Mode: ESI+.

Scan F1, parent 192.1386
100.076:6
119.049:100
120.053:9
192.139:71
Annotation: Level 2: DEET | C12H17NO | [M+H]+ | CCN(CC)C(=O)c1cccc(C)c1. Elutes at 240 s.
Annotated peaks: m/z 192.139 precursor; m/z 119.049 C8H7O+; m/z 100.076 C5H10NO+

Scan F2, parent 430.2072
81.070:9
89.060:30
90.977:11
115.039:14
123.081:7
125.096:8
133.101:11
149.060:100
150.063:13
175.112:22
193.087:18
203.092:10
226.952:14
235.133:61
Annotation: Likely formula C20H28O9 ([M+NH4]+, ion C20H32NO9+). Likely class: Benzene and substituted derivatives. Elutes at 242 s.
Chance of each structure for C20H28O9 [M+NH4]+: O=C(CCCC(=O)OCCOCCOC(=O)c1ccccc1)OCCOCCO (in silico): 0.12; other: 0.88
Annotated peaks: m/z 235.133 C14H19O3+; m/z 203.092 C9H15O5+; m/z 193.087 C11H13O3+; m/z 175.112 C12H15O+; m/z 149.060 C9H9O2+; m/z 133.101 C10H13+; m/z 125.096 C8H13O+; m/z 123.081 C8H11O+; m/z 115.039 C5H7O3+; m/z 89.060 C4H9O2+; m/z 81.070 C6H9+

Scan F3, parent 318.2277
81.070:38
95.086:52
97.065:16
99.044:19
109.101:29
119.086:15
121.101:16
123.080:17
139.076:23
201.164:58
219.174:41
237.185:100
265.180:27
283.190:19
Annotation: Likely formula C16H28O5 ([M+NH4]+, ion C16H32NO5+). Elutes at 244 s.
Annotated peaks: m/z 283.190 C16H27O4+; m/z 265.180 C16H25O3+; m/z 237.185 C15H25O2+; m/z 219.174 C15H23O+; m/z 201.164 C15H21+; m/z 139.076 C8H11O2+; m/z 123.080 C8H11O+; m/z 121.101 C9H13+; m/z 119.086 C9H11+; m/z 109.101 C8H13+; m/z 99.044 C5H7O2+; m/z 97.065 C6H9O+; m/z 95.086 C7H11+; m/z 81.070 C6H9+

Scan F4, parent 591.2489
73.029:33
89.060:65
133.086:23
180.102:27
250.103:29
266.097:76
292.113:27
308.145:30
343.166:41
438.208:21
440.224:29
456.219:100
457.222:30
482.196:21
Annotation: Ion formula probably C33H36FN2O7+. Elutes at 249 s.
Annotated peaks: m/z 250.103 C17H13FN+; m/z 180.102 C10H14NO2+; m/z 73.029 C3H5O2+

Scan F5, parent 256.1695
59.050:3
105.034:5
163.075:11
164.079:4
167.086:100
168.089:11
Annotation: The ion is C17H22NO+. Elutes at 241 s.
Annotated peaks: m/z 167.086 C13H11+; m/z 105.034 C7H5O+

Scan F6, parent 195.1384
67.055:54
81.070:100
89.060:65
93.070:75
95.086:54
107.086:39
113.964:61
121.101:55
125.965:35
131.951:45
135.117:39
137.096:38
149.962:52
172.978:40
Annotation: The ion is C12H19O2+. Elutes at 244 s.
Annotated peaks: m/z 137.096 C9H13O+; m/z 135.117 C10H15+; m/z 121.101 C9H13+; m/z 107.086 C8H11+; m/z 95.086 C7H11+; m/z 93.070 C7H9+; m/z 81.070 C6H9+; m/z 67.055 C5H7+

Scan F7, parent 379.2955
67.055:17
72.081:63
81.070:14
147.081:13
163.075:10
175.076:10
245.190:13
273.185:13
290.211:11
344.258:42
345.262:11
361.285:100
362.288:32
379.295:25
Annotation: Likely formula C22H38N2O3 ([M+H]+, ion C22H39N2O3+). Elutes at 234 s.
Annotated peaks: m/z 379.295 precursor; m/z 361.285 C22H37N2O2+; m/z 344.258 C22H34NO2+; m/z 290.211 C18H28NO2+; m/z 245.190 C17H25O+; m/z 175.076 C11H11O2+; m/z 163.075 C10H11O2+; m/z 147.081 C10H11O+; m/z 81.070 C6H9+; m/z 72.081 C4H10N+; m/z 67.055 C5H7+

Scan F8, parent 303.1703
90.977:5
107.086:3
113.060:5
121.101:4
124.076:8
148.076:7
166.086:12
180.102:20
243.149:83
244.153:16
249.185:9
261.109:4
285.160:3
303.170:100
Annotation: Likely formula C17H22N2O3 ([M+H]+, ion C17H23N2O3+). Elutes at 237 s.
Chance of each structure for C17H22N2O3 [M+H]+: CCC1=C(C)C(=O)NC1=Cc1[nH]c(C)c(CCC(=O)O)c1C: 0.15; other: 0.85
Annotated peaks: m/z 303.170 precursor; m/z 243.149 C15H19N2O+; m/z 180.102 C10H14NO2+; m/z 166.086 C9H12NO2+; m/z 148.076 C9H10NO+; m/z 124.076 C7H10NO+; m/z 121.101 C9H13+; m/z 113.060 C6H9O2+; m/z 107.086 C8H11+

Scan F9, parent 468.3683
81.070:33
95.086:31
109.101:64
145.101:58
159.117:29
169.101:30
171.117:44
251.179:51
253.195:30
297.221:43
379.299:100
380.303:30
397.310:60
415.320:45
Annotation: Likely formula C27H46O5 ([M+NH4]+, ion C27H50NO5+). Likely class: Steroids and steroid derivatives. Elutes at 246 s.
Annotated peaks: m/z 415.320 C27H43O3+; m/z 397.310 C27H41O2+; m/z 379.299 C27H39O+; m/z 253.195 C19H25+; m/z 251.179 C19H23+; m/z 171.117 C13H15+; m/z 169.101 C13H13+; m/z 159.117 C12H15+; m/z 145.101 C11H13+; m/z 109.101 C8H13+; m/z 95.086 C7H11+; m/z 81.070 C6H9+

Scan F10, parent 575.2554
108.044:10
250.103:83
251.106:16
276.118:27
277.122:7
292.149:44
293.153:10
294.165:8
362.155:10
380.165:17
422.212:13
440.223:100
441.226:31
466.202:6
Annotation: [M+H]+ of C33H35FN2O6. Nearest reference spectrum para-Hydroxyatorvastatin, CC(C)c1c(C(=O)Nc2ccc(O)cc2)c(-c2ccccc2)c(-c2ccc(F)cc2)n1CCC(O)CC(O)CC(=O)O; the fit is partial, so an isomer is as likely. Alternative with the same formula: ortho-Hydroxyatorvastatin (CC(C)c1c(C(=O)Nc2ccccc2O)c(-c2ccccc2)c(-c2ccc(F)cc2)n1CCC(O)CC(O)CC(=O)O). Elutes at 249 s.
Annotated peaks: m/z 294.165 C20H21FN+; m/z 292.149 C20H19FN+; m/z 276.118 C19H15FN+; m/z 250.103 C17H13FN+; m/z 108.044 C6H6NO+

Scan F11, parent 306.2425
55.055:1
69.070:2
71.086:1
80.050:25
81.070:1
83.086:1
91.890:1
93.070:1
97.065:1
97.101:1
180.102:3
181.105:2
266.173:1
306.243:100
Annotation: The ion is C19H32NO2+. Elutes at 228 s.
Chance of each structure for C19H32NO2 [M]+: 14-pyridin-1-ium-1-yltetradecanoic acid, O=C(O)CCCCCCCCCCCCC[n+]1ccccc1: 0.21; other: 0.79
Annotated peaks: m/z 306.243 precursor; m/z 180.102 C10H14NO2+; m/z 97.101 C7H13+; m/z 97.065 C6H9O+; m/z 93.070 C7H9+; m/z 83.086 C6H11+; m/z 81.070 C6H9+; m/z 80.050 C5H6N+; m/z 71.086 C5H11+; m/z 69.070 C5H9+; m/z 55.055 C4H7+

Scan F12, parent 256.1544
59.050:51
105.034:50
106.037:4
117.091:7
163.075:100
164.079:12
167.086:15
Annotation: The ion is C13H22NO4+. Likely class: Benzene and substituted derivatives. Elutes at 233 s.
Annotated peaks: m/z 167.086 C13H11+; m/z 163.075 C10H11O2+; m/z 117.091 C6H13O2+; m/z 105.034 C7H5O+; m/z 59.050 C3H7O+

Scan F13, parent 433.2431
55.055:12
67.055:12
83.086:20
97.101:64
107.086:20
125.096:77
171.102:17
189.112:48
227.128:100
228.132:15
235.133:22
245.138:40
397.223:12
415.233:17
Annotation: Ion formula probably C21H37O9+. Elutes at 243 s.
Annotated peaks: m/z 415.233 C21H35O8+; m/z 397.223 C21H33O7+; m/z 245.138 C12H21O5+; m/z 235.133 C14H19O3+; m/z 227.128 C12H19O4+; m/z 189.112 C9H17O4+; m/z 171.102 C9H15O3+; m/z 125.096 C8H13O+; m/z 107.086 C8H11+; m/z 97.101 C7H13+; m/z 83.086 C6H11+; m/z 67.055 C5H7+; m/z 55.055 C4H7+

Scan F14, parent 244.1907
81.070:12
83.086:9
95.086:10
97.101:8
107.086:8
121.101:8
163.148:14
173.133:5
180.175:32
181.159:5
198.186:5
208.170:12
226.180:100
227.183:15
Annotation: Likely formula C13H25NO3 ([M+H]+, ion C13H26NO3+). Elutes at 230 s.
Chance of each structure for C13H25NO3 [M+H]+: 13-amino-13-oxotridecanoic acid, NC(=O)CCCCCCCCCCCC(=O)O (in silico): 0.21; other: 0.79
Annotated peaks: m/z 226.180 C13H24NO2+; m/z 208.170 C13H22NO+; m/z 198.186 C12H24NO+; m/z 181.159 C12H21O+; m/z 180.175 C12H22N+; m/z 173.133 C13H17+; m/z 163.148 C12H19+; m/z 121.101 C9H13+; m/z 107.086 C8H11+; m/z 97.101 C7H13+; m/z 95.086 C7H11+; m/z 83.086 C6H11+; m/z 81.070 C6H9+

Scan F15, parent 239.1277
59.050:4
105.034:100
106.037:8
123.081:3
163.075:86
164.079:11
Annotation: Likely formula C13H18O4 ([M+H]+, ion C13H19O4+). Elutes at 224 s.
Chance of each structure for C13H18O4 [M+H]+: 2-[2-(2-methoxyethoxy)ethoxy]-1-phenylethanone, COCCOCCOCC(=O)c1ccccc1: 0.14; 1-(2-hydroxypropoxy)propan-2-yl benzoate, CC(O)COCC(C)OC(=O)c1ccccc1: 0.09; other: 0.77
Annotated peaks: m/z 163.075 C10H11O2+; m/z 105.034 C7H5O+

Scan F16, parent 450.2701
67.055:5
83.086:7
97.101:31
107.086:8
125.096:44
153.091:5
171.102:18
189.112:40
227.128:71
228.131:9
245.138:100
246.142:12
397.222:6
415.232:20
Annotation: Ion formula probably C21H40NO9+. Elutes at 240 s.
Annotated peaks: m/z 415.232 C21H35O8+; m/z 397.222 C21H33O7+; m/z 245.138 C12H21O5+; m/z 227.128 C12H19O4+; m/z 189.112 C9H17O4+; m/z 171.102 C9H15O3+; m/z 153.091 C9H13O2+; m/z 125.096 C8H13O+; m/z 107.086 C8H11+; m/z 97.101 C7H13+; m/z 83.086 C6H11+; m/z 67.055 C5H7+

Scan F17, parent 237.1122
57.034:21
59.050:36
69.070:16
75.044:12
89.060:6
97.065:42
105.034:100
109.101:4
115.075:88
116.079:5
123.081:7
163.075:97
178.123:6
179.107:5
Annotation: Likely formula C13H16O4 ([M+H]+, ion C13H17O4+). Likely class: Benzene and substituted derivatives. Elutes at 246 s.
Annotated peaks: m/z 179.107 C11H15O2+; m/z 163.075 C10H11O2+; m/z 123.081 C8H11O+; m/z 115.075 C6H11O2+; m/z 109.101 C8H13+; m/z 105.034 C7H5O+; m/z 97.065 C6H9O+; m/z 89.060 C4H9O2+; m/z 75.044 C3H7O2+; m/z 69.070 C5H9+; m/z 59.050 C3H7O+; m/z 57.034 C3H5O+

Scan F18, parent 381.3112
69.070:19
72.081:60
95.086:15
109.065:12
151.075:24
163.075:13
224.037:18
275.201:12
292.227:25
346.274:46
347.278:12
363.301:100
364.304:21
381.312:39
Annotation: Likely formula C22H40N2O3 ([M+H]+, ion C22H41N2O3+). Elutes at 248 s.
Annotated peaks: m/z 381.312 precursor; m/z 363.301 C22H39N2O2+; m/z 346.274 C22H36NO2+; m/z 292.227 C18H30NO2+; m/z 163.075 C10H11O2+; m/z 151.075 C9H11O2+; m/z 109.065 C7H9O+; m/z 95.086 C7H11+; m/z 72.081 C4H10N+; m/z 69.070 C5H9+

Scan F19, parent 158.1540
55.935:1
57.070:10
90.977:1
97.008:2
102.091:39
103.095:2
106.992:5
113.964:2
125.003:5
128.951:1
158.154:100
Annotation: The ion is C9H20NO+. Elutes at 247 s.
Annotated peaks: m/z 158.154 precursor; m/z 102.091 C5H12NO+; m/z 57.070 C4H9+

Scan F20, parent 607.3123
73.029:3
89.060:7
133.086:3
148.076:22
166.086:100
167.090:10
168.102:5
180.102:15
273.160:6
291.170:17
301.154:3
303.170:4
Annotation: The ion is C33H43N4O7+. Likely class: Tetrapyrroles and derivatives. Elutes at 233 s.
Annotated peaks: m/z 303.170 C17H23N2O3+; m/z 291.170 C16H23N2O3+; m/z 273.160 C16H21N2O2+; m/z 180.102 C10H14NO2+; m/z 168.102 C9H14NO2+; m/z 166.086 C9H12NO2+; m/z 148.076 C9H10NO+
